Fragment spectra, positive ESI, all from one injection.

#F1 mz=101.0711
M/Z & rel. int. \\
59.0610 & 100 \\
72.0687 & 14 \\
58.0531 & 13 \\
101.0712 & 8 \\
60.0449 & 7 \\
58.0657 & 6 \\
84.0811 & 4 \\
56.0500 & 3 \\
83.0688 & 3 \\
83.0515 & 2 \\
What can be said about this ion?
Ion C4H9N2O+, likely [M+H]+ of C4H8N2O; structure open. Retention time: 10.8 min.
Annotated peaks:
  101.0712 C4H9N2O+ precursor
  60.0449 C2H6NO+ (loss of C2H3N)
  59.0610 C2H7N2+ (loss of C2H2O)
  58.0657 C3H8N+ (loss of HNCO)

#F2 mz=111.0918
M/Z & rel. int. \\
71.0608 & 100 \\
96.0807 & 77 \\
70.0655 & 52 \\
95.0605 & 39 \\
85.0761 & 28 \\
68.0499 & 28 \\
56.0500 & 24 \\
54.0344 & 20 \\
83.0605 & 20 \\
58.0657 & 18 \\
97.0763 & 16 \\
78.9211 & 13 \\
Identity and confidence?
Ion formula C6H11N2+; adduct and structure open. Retention time: 8.8 min.
Annotated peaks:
  97.0763 C5H9N2+ (loss of CH2)
  95.0605 C5H7N2+ (loss of CH4)
  85.0761 C4H9N2+ (loss of C2H2)
  83.0605 C4H7N2+ (loss of C2H4)
  71.0608 C3H7N2+ (loss of C3H4)
  70.0655 C4H8N+ (loss of C2H3N)
  68.0499 C4H6N+ (loss of C2H5N)
  58.0657 C3H8N+ (loss of C3H3N)
  56.0500 C3H6N+ (loss of C3H5N)
  54.0344 C3H4N+ (loss of C3H7N)

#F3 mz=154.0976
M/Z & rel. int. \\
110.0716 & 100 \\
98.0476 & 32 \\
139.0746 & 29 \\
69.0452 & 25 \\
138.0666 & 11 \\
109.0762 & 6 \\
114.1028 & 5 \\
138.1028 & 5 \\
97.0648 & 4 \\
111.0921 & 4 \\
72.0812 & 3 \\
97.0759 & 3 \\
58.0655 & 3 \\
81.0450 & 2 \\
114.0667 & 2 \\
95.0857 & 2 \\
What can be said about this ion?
Ion formula C7H12N3O+; adduct and structure open. Retention time: 10.7 min.
Annotated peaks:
  139.0746 C6H9N3O+•
  138.0666 C6H8N3O+ (loss of CH4)
  110.0716 C5H8N3+ (loss of C2H4O)
  109.0762 C6H9N2+ (loss of CH3NO)
  97.0648 C6H9O+ (loss of CH3N3)
  69.0452 C3H5N2+ (loss of C4H7NO)

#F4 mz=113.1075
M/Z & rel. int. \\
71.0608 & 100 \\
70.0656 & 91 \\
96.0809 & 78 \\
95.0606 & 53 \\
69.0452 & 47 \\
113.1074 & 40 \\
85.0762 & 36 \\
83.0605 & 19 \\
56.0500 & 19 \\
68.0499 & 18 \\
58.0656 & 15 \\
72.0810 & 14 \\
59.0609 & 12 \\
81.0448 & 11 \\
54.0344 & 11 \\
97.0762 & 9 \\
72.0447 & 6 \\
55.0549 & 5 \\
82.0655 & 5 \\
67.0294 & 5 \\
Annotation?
Ion C6H13N2+, likely [M+H]+ of C6H12N2; structure open. Retention time: 8.4 min.
Annotated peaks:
  113.1074 C6H13N2+ precursor
  97.0762 C5H9N2+ (loss of CH4)
  96.0809 C6H10N+ (loss of NH3)
  85.0762 C4H9N2+ (loss of C2H4)
  83.0605 C4H7N2+ (loss of C2H6)
  82.0655 C5H8N+ (loss of CH5N)
  72.0810 C4H10N+ (loss of C2H3N)
  71.0608 C3H7N2+ (loss of C3H6)
  70.0656 C4H8N+ (loss of C2H5N)
  69.0452 C3H5N2+ (loss of C3H8)
  68.0499 C4H6N+ (loss of C2H7N)
  59.0609 C2H7N2+ (loss of C4H6)
  58.0656 C3H8N+ (loss of C3H5N)
  56.0500 C3H6N+ (loss of C3H7N)
  55.0549 C4H7+ (loss of C2H6N2)
  54.0344 C3H4N+ (loss of C3H9N)

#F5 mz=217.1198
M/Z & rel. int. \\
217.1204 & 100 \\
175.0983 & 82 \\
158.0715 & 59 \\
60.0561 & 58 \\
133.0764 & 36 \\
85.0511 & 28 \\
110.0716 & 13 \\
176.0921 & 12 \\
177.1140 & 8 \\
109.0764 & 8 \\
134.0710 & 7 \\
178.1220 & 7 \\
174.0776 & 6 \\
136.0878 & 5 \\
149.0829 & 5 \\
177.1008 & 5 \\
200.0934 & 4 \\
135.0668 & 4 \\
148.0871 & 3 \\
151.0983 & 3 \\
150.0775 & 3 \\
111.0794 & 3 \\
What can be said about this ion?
Ion C10H13N6+, likely [M+H]+ of C10H12N6; structure open. Retention time: 10.4 min.
Annotated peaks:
  217.1204 C10H13N6+ precursor
  200.0934 C10H10N5+ (loss of NH3)
  175.0983 C9H11N4+ (loss of CH2N2)
  174.0776 C8H8N5+ (loss of C2H5N)
  158.0715 C9H8N3+ (loss of CH5N3)
  149.0829 C7H9N4+ (loss of C3H4N2)
  148.0871 C8H10N3+ (loss of C2H3N3)
  136.0878 C7H10N3+ (loss of C3H3N3)
  135.0668 C6H7N4+ (loss of C4H6N2)
  134.0710 C7H8N3+ (loss of C3H5N3)
  133.0764 C8H9N2+ (loss of C2H4N4)
  110.0716 C5H8N3+
  109.0764 C6H9N2+

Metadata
Sample origin: Homo sapiens
MS platform: Q Exactive
Material: tooth crown (enamel and dentin)
Method: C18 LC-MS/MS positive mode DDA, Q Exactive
Treatment: peroxymonosulfate bleaching
Study: phase 3 300 human teeth samples
MassIVE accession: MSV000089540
